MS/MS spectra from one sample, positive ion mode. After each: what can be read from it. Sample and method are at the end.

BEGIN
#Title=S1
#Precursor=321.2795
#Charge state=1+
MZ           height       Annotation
321.2794     100          C21H37O2+ (precursor)
95.0855      18           C7H11+
81.0703      14           C6H9+
113.0599     12           C6H9O2+
87.0437      11           C4H7O2+
109.1013     8            C8H13+
121.1010     6            C9H13+
83.0850      6            C6H11+
303.2706     6
107.0857     5            C8H11+
133.1011     5            C10H13+
135.1169     5            C10H15+
93.0706      4            C7H9+
123.1173     4            C9H15+
147.1164     4            C11H15+
81.0331      4            C5H5O+
79.0534      4            C6H7+
149.1323     4            C11H17+
163.1479     3            C12H19+
105.0698     3            C8H9+
119.0862     3            C9H11+
97.1006      3            C7H13+
161.1339     3
137.1332     2            C10H17+
91.0535      2            C7H7+
131.0869     2
285.2584     2            C21H33+ (loss of 2 H2O)
151.1472     2
95.0489      2            C6H7O+
159.1159     2
145.1021     2            C11H13+
97.0647      1            C6H9O+
189.1641     1            C14H21+
177.1633     1            C13H21+
175.1471     1
263.2386     1
END
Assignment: The ion is C21H37O2+. Confidence 1.00. Observed at 5.9 min.

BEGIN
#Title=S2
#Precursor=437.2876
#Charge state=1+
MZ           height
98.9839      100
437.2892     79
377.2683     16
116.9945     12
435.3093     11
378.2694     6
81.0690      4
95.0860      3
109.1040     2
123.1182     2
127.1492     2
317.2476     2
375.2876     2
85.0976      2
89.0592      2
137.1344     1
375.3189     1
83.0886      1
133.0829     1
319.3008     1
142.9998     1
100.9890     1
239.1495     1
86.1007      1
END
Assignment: C23H42NaO6+; most likely C23H42O6 as [M+Na]+. No structure assigned. Confidence 0.98. Observed at 6.6 min.
Ranked candidates for C23H42O6 [M+Na]+: CCCCCCCCCCCCCCC(OC(C)=O)C(COC(C)=O)OC(C)=O (in silico) 7%; methyl 9,10-diacetyloxyoctadecanoate, CCCCCCCCC(OC(C)=O)C(CCCCCCCC(=O)OC)OC(C)=O 5%; CCCCCCCCCCCCCC(CC(COC(C)=O)OC(C)=O)OC(C)=O (in silico) 3%; other 85%

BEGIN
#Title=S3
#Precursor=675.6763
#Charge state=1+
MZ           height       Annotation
338.3424     100          C22H44NO+
673.4869     37
339.3456     21
321.3167     8            C22H41O+
97.1015      5            C7H13+
83.0850      4            C6H11+
303.3074     4
135.1168     3
128.1071     3
109.1007     3
121.1012     3
95.0856      2
111.1162     2
340.3518     2
81.0689      2
100.0747     2
142.1230     2
139.1116     2
149.1340     2
93.0703      2
114.0918     2
123.1176     2
125.0974     2
111.0818     2
97.0641      1
322.3209     1
107.0862     1
156.1369     1
167.1432     1
226.2188     1
254.2437     1
304.3089     1
END
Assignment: The ion is C44H87N2O2+. Confidence 0.99. Observed at 7.9 min.

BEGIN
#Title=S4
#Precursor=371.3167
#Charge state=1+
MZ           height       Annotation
129.0547     100          C6H9O3+
147.0654     58           C6H11O4+
101.0598     24           C5H9O2+
111.0440     19           C6H7O2+
130.0581     7
113.1324     5
83.0489      4
148.0686     3
241.1804     3            C14H25O3+ (*C(=O)CCCCC(=O)OCC(CC)CCCC)
112.0472     2
259.1911     2            C14H27O4+ (*OC(=O)CCCCC(=O)OCC(CC)CCCC)
END
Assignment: Neutral formula C22H42O4 ([M+H]+); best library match Di(2-ethylhexyl) adipate, SMILES CCCCC(CC)COC(=O)CCCCC(=O)OCC(CC)CCCC. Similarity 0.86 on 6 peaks. Observed at 7.8 min.

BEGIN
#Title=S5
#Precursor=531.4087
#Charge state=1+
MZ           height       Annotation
105.0001     100          C3H5O2S+
345.2096     47           C18H33O4S+
123.0109     34           C3H7O3S+
531.4138     25           C30H59O5S+ (precursor)
291.2023     15
273.1913     13
85.1016      12           C6H13+
97.1011      12           C7H13+
111.1169     7            C8H15+
346.2146     7
169.1938     7
113.1328     6            C8H17+
127.1468     6
77.0056      6            C2H5OS+
106.0024     6
83.0855      5            C6H11+
99.1154      4
125.1319     4            C9H17+
106.9955     4
160.0743     4
241.2153     4            C15H29O2+
363.2215     3            C18H35O5S+
274.1938     3
347.2096     3
125.0056     3
167.1838     2
86.1016      2
177.0182     2
177.0350     2
283.2663     2
528.4948     2
231.1442     2
189.0957     2
175.1341     2
117.0895     2
292.1987     2
END
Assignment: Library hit: CCCCCCCCCCCCOC(=O)CCSCCC(=O)OCCCCCCC(O)CCCCC; C30H58O5S; [M+H]+. Chain, branch and double-bond positions are not determined. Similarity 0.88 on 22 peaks. Observed at 8.7 min.

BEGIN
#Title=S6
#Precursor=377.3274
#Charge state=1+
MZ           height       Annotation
89.0594      100
195.1248     86
133.0863     51
85.1013      27           C6H13+
177.1134     23
255.2345     20
99.1164      19           C7H15+
377.3237     15           C21H45O5+ (precursor)
127.1483     11           C9H19+
375.2442     11
183.2105     10           C13H27+
196.1283     10
134.0926     10
113.1327     8            C8H17+
107.0710     7            C4H11O3+
199.1342     5
227.1924     5
98.1039      5
151.0959     5            C6H15O4+
111.1129     4
216.1632     4
227.0979     4
271.2615     4
215.1742     3
115.0559     3
82.0763      3
90.0640      3
108.0733     3
125.0735     3
177.1679     3
212.9211     3
119.0872     3
173.1354     3
102.0911     3
316.2972     3
315.2890     2
END
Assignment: C21H45O5+; most likely C21H44O5 as [M+H]+. No structure assigned. Confidence 0.97. Observed at 6.2 min.
Ranked candidates for C21H44O5 [M+H]+: 2-[2-[2-(2-tridecoxyethoxy)ethoxy]ethoxy]ethanol, CCCCCCCCCCCCCOCCOCCOCCOCCO 43%; 2-[2-[2-[2-(11-methyldodecoxy)ethoxy]ethoxy]ethoxy]ethanol, CC(C)CCCCCCCCCCOCCOCCOCCOCCO 5%; other 52%

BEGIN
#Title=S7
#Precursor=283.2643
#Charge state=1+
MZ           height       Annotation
247.2427     100          C18H31+ (loss of 2 H2O)
265.2528     100          C18H33O+ (loss of H2O)
135.1175     57           C10H15+
97.1015      49           C7H13+
83.0867      47
85.1018      46           C6H13+
81.0692      39           C6H9+
163.1481     39
115.0758     38           C6H11O2+
149.1355     36
125.0958     31           C8H13O+
109.1025     30
181.1567     30
283.2640     30           C18H35O2+ (precursor)
121.1001     28
177.1639     26
123.1160     26           C9H15+
97.0667      25
93.0706      24           C7H9+
139.1117     24           C9H15O+
153.1269     24           C10H17O+
95.0863      23           C7H11+
111.1158     23
167.1435     22           C11H19O+
111.0812     20           C7H11O+
143.1109     20
195.1720     18
99.1150      17
199.1686     17           C12H23O2+ (loss of C6H12)
191.1799     14
209.1861     14
107.0843     13
157.1257     13
185.1503     11
129.0874     11
248.2465     11
END
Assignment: The ion is C18H35O2+. Confidence 1.00. Observed at 7.0 min.

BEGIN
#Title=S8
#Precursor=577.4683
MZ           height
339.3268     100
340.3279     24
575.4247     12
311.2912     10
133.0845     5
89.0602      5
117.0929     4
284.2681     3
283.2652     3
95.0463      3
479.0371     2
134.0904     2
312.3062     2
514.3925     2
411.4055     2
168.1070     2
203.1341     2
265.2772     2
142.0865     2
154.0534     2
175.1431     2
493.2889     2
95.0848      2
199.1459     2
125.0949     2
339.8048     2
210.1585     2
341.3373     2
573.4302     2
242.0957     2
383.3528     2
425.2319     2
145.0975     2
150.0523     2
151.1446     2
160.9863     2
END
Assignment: Unassigned. Observed at 8.3 min.

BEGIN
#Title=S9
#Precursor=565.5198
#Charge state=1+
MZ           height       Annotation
265.2529     100          C18H33O+
283.2631     41           C18H35O2+
247.2424     23           C18H31+
563.3560     17
266.2546     11
529.4985     10           C36H65O2+ (loss of 2 H2O)
121.1019     10           C9H13+
97.1016      9            C7H13+
81.0699      9            C6H9+
149.1335     8            C11H17+
135.1165     7            C10H15+
109.1020     7            C8H13+
163.1468     7
83.0852      6            C6H11+
95.0849      6            C7H11+
107.0844     6
284.2670     6
125.0961     5            C8H13O+
85.1030      5
153.1306     5
157.1249     5
199.1677     5
167.1445     4
547.5090     4            C36H67O3+ (loss of H2O)
123.1187     4
209.1904     4            C14H25O+
125.1323     4
530.5026     4
181.1585     4
205.1959     4
113.1330     3
213.1846     3
111.0810     3
171.1390     3
143.1071     3
227.2020     3
END
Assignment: The ion is C36H69O4+. Class: Fatty Acyls. Confidence 1.00. Observed at 7.1 min.

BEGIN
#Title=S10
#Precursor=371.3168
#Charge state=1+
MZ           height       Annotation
129.0546     100          C6H9O3+
147.0654     65           C6H11O4+
101.0595     26           C5H9O2+
111.0438     21           C6H7O2+
130.0582     6
148.0681     5
83.0489      3
113.1318     3
241.1806     2            C14H25O3+ (*C(=O)CCCCC(=O)OCC(CC)CCCC)
369.3170     2
259.1916     2            C14H27O4+ (*OC(=O)CCCCC(=O)OCC(CC)CCCC)
112.0486     2
END
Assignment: Level 2: Di(2-ethylhexyl) adipate | C22H42O4 | [M+H]+ | CCCCC(CC)COC(=O)CCCCC(=O)OCC(CC)CCCC. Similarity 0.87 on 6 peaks. Observed at 7.7 min.

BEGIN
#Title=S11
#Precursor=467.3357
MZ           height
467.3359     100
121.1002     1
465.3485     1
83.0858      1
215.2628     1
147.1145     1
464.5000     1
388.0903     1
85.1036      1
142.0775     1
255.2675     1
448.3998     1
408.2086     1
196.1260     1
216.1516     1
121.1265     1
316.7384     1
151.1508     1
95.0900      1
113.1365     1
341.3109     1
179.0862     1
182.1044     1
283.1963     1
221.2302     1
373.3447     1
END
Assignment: Not annotated. Observed at 8.0 min.

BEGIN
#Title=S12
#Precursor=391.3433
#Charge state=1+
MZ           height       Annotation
89.0594      100
133.0863     72
195.1230     65           C8H19O5+
85.1017      24           C6H13+
391.3438     20           C22H47O5+ (precursor)
151.0966     12           C6H15O4+
177.1148     11
197.2265     10           C14H29+
107.0695     9            C4H11O3+
196.1276     8
90.0624      6
113.1311     6
285.2806     6
141.1645     5            C10H21+
134.0897     5
99.1161      5            C7H15+
127.1489     5            C9H19+
117.0913     4            C6H13O2+
87.0431      4            C4H7O2+
197.1268     4
81.0692      4
108.0740     3
83.0868      3
135.0987     3
198.2295     2
132.9493     2
178.1127     2
133.1680     2
269.2527     2
303.2843     2
347.3259     2
184.1536     2
153.0944     2
273.1273     2
106.0734     1
197.7998     1
END
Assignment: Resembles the [M+H]+ spectrum of 3,6,9,12-Tetraoxatetracosan-1-ol (CCCCCCCCCCCCOCCOCCOCCOCCO, m/z 363.3105); the precursor differs by +C2H4. That gives C22H46O5 ([M+H]+). The formula is firmer than the structure. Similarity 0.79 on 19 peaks. Observed at 6.6 min.

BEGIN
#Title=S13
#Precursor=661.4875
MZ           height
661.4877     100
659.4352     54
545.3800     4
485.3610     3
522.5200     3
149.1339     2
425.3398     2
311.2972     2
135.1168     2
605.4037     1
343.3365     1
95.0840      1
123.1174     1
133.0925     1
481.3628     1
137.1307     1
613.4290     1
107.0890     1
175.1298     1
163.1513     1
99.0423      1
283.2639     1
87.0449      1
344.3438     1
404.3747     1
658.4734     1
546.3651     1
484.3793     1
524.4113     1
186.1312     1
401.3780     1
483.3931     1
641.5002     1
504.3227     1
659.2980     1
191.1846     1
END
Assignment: Not annotated. Observed at 7.3 min.

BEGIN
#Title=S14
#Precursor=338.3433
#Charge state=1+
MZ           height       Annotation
338.3430     100          C22H44NO+ (precursor)
97.1014      19           C7H13+
321.3170     18           C22H41O+ (loss of NH3)
83.0848      18           C6H11+
303.3065     15
111.1156     13
95.0852      13           C7H11+
111.0811     10           C7H11O+
125.1324     7            C9H17+
114.0916     7            C6H12NO+
226.2230     7
109.1034     7
100.0742     6
128.1039     6
163.1488     6            C12H19+
322.3182     6
97.0641      6            C6H9O+
139.1126     5            C9H15O+
219.2155     5
282.2808     5
156.1389     4            C9H18NO+
184.1674     4
296.2979     4
268.2637     4            C17H34NO+ (loss of C5H10)
125.0995     4
153.1250     4
198.1814     4
107.0852     4            C8H11+
123.1157     4
135.1219     3
93.0694      3            C7H9+
149.1350     3
254.2537     3
142.1217     3
170.1499     3
212.1971     3
END
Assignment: C22H44NO+; most likely C22H43NO as [M+H]+. No structure assigned. Confidence 0.95. Observed at 7.8 min.

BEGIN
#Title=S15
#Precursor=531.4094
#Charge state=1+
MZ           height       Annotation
105.0005     100          C3H5O2S+
345.2097     30           C18H33O4S+
123.0107     25           C3H7O3S+
85.1010      19           C6H13+
531.4094     19           C30H59O5S+ (precursor)
273.1895     16           C15H29O2S+
291.2004     12           C15H31O3S+
99.1166      11           C7H15+
111.1174     11           C8H15+
97.1021      10           C7H13+
113.1326     6            C8H17+
346.2121     6
77.0066      6
83.0850      5            C6H11+
169.1961     5            C12H25+
241.2159     4            C15H29O2+
363.2216     3            C18H35O5S+
177.0212     3            C6H9O4S+
127.1474     3            C9H19+
167.1788     3            C12H23+
106.0025     3
292.2038     3
195.0306     3
274.1953     3
170.1988     2
114.1386     2
528.3963     2
124.1218     2
510.4867     2
124.0134     2
86.1036      2
262.2578     2
242.2271     1
203.1103     1
106.9959     1
125.1320     1            C9H17+
END
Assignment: C30H58O5S, [M+H]+, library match (level 2). SMILES C(CCCCCCCCCCC)OC(=O)CCSCCC(=O)OCCCCCCC(O)CCCCC Chain isomers are possible. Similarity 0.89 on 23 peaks. Observed at 8.7 min.

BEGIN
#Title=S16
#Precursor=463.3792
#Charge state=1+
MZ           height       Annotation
427.3560     100          C29H47O2+ (loss of 2 H2O)
165.0922     70
428.3577     26
166.0927     10
83.0855      8            C6H11+
205.1204     7
149.0945     6
345.2799     6            C23H37O2+
219.1381     5            C14H19O2+
301.2144     5
191.1072     4            C12H15O2+
97.1013      4            C7H13+
171.1375     4            C10H19O2+
289.2171     4            C19H29O2+
231.1417     4
137.0981     4
331.2650     4
177.0889     4
359.3022     3
399.3630     3
206.1255     3
303.2338     3
163.1128     3
95.0859      3
310.3141     3
217.1214     3
81.0686      3
123.0779     3
175.1163     3
133.1002     3
203.1082     3
399.3347     3
135.0795     3
184.1225     2
233.1520     2
125.1317     2
END
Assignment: The ion is C29H51O4+. Another ion of the same compound would help confirm this. Confidence 0.92. Observed at 6.7 min.

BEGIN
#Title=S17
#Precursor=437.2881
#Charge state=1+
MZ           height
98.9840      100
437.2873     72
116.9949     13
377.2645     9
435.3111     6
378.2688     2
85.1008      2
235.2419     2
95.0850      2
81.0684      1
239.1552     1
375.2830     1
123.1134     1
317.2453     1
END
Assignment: C23H42NaO6+; most likely C23H42O6 as [M+Na]+. No structure assigned. Confidence 0.99. Observed at 6.6 min.
Ranked candidates for C23H42O6 [M+Na]+: CCCCCCCCCCCCCCC(OC(C)=O)C(COC(C)=O)OC(C)=O (in silico) 7%; methyl 9,10-diacetyloxyoctadecanoate, CCCCCCCCC(OC(C)=O)C(CCCCCCCC(=O)OC)OC(C)=O 5%; CCCCCCCCCCCCCC(CC(COC(C)=O)OC(C)=O)OC(C)=O (in silico) 3%; other 85%

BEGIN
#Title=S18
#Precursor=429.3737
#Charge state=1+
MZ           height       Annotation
429.3743     100          C29H49O2+ (precursor)
165.0914     67           C10H13O2+
177.0912     13           C11H13O2+
205.1218     13           C13H17O2+
233.1550     11           C15H21O2+
163.1133     10
135.0804     10           C9H11O+
95.0852      10           C7H11+
247.1707     9            C16H23O2+
137.0963     9            C9H13O+
149.0972     9            C10H13O+
191.1075     7            C12H15O2+
175.1101     7
187.1525     7
201.1298     6
411.3599     6
203.1243     6
81.0713      5
135.1182     5
166.0925     5
169.1030     5
427.3846     5
303.2277     5
219.1401     5
200.1220     4
137.1348     4
412.3754     4
163.0692     4
167.0669     4
189.1221     4
186.1024     4
427.3001     4
159.1169     4            C12H15+
192.1110     4
145.1047     4
275.2031     4
END
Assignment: The ion is C29H49O2+. Confidence 0.99. Observed at 8.7 min.

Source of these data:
Species: Homo sapiens
MS platform: maXis
Study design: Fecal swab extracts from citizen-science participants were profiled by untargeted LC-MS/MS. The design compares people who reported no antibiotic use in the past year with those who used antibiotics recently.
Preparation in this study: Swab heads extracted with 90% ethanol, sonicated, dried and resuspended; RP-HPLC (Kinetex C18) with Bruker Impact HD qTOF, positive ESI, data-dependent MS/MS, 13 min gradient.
Material: feces (swab extract)
Extract: 90% ethanol
Method: RP C18 LC-MS/MS positive, maXis qTOF
Study: AMG 500 antibiotics 09222016
